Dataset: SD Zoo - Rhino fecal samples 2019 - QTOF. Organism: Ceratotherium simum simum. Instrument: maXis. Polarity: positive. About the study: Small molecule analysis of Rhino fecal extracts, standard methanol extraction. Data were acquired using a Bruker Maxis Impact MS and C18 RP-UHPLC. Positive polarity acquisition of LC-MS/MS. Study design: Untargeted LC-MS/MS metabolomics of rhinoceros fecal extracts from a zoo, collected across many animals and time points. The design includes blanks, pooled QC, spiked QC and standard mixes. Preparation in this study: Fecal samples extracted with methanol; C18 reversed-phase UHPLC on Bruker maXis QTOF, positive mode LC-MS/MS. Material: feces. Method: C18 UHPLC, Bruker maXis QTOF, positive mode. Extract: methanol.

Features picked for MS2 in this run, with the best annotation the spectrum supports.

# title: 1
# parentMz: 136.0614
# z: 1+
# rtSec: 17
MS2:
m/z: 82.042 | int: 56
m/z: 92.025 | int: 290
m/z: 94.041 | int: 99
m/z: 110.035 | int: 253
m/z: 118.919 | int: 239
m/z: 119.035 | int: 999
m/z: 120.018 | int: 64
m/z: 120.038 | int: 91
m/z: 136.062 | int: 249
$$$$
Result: The ion is C5H6N5+. (p = 1.00)

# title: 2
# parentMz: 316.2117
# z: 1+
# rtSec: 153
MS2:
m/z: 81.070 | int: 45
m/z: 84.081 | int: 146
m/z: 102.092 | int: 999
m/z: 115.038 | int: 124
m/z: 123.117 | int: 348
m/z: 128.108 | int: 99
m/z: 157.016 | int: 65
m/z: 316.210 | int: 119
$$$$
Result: Ion C16H30NO5+, likely [M+H]+ of C16H29NO5; structure open. Likely class: Fatty Acyls. (p = 0.90).
Candidates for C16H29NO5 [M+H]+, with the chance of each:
0.11 COC(=O)CCC(=O)OCCN1C(C)(C)CC(O)CC1(C)C
0.03 CC1(C)CC(OC(=O)CCCC(=O)O)CC(C)(C)N1CCO (in silico)
0.03 COC(=O)CCC(=O)OC1CC(C)(C)N(CCO)C(C)(C)C1 (in silico)
0.83 none of these

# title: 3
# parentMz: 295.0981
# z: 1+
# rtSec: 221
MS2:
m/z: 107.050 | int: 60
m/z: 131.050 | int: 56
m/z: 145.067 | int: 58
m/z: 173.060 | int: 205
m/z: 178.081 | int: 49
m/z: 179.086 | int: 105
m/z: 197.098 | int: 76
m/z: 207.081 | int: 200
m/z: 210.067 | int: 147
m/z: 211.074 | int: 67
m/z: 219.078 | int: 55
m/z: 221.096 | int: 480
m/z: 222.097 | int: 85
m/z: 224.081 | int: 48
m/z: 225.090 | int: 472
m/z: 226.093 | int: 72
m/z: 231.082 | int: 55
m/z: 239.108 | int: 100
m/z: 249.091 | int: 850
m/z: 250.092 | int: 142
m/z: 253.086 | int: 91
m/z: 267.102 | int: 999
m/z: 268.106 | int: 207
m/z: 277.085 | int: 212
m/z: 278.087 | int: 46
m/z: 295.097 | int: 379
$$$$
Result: The ion is C18H15O4+. (p = 1.00)

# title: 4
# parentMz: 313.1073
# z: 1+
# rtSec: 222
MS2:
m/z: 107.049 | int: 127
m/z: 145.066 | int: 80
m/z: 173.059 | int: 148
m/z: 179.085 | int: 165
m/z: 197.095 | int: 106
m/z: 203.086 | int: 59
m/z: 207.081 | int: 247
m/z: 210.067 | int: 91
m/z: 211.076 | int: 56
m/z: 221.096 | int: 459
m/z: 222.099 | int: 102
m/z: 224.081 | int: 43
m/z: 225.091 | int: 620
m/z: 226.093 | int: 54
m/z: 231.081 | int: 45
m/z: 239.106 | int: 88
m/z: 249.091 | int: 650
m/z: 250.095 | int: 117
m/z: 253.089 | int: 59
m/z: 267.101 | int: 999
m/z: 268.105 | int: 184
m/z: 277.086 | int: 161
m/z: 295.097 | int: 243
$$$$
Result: The ion is C18H17O5+. (p = 1.00)

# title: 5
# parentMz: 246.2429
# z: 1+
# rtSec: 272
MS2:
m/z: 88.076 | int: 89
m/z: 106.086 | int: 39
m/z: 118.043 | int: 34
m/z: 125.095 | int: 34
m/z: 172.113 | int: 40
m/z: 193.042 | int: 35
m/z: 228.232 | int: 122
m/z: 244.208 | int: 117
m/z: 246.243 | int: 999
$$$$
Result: The ion is C14H32NO2+. (p = 0.98).
Candidates, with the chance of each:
0.30 Myristic acid, CCCCCCCCCCCCCC(=O)O as [M+NH4]+
0.06 2-[decyl(2-hydroxyethyl)amino]ethanol, CCCCCCCCCCN(CCO)CCO as [M+H]+
0.64 none of these

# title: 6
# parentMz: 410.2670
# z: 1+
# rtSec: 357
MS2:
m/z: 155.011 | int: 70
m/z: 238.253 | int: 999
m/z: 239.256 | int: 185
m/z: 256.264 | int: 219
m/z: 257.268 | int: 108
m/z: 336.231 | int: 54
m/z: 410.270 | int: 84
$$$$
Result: Lipid LPE O-14:1 (C19H40NO6P, [M+H]+); chains and positions are not fixed. (p = 0.91)

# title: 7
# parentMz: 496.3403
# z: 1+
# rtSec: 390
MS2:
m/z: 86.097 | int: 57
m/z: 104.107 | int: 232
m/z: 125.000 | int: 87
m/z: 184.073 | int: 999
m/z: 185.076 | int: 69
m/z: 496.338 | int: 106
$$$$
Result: Level 3: LPC 16:0 | C24H50NO7P | [M+H]+.

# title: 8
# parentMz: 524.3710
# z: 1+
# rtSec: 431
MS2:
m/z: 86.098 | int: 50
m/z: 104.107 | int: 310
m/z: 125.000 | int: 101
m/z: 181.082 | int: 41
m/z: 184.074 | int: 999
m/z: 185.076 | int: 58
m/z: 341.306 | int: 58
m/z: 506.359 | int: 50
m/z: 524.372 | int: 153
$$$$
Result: Fragments are those of a lysophosphatidylcholine. Mass fits LPC 18:0, C26H54NO7P, as [M+H]+.

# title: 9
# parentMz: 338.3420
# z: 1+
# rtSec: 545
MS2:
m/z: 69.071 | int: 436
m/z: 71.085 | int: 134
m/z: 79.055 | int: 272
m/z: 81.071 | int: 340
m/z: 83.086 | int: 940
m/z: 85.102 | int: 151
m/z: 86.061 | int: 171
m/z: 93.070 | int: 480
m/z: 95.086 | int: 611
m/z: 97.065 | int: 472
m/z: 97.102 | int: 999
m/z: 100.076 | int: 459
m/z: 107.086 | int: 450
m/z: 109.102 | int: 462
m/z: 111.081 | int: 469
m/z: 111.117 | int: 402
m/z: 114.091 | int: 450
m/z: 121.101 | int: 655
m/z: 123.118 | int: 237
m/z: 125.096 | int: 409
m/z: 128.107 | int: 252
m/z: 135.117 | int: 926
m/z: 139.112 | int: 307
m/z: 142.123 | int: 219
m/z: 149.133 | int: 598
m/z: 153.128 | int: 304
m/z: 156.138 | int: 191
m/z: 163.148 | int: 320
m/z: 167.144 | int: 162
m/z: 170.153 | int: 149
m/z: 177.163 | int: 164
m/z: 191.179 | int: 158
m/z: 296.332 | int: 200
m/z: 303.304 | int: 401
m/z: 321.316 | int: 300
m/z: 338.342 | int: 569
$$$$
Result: The ion is C22H44NO+. (p = 1.00)

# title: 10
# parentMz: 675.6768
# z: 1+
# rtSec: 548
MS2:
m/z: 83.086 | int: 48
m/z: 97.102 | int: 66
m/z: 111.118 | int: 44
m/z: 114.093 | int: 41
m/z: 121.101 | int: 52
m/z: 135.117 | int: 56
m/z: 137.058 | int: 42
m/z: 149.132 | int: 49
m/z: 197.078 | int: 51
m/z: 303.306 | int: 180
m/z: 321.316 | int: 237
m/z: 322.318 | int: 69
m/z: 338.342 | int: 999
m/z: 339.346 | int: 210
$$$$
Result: The ion is C44H87N2O2+. (p = 0.99)
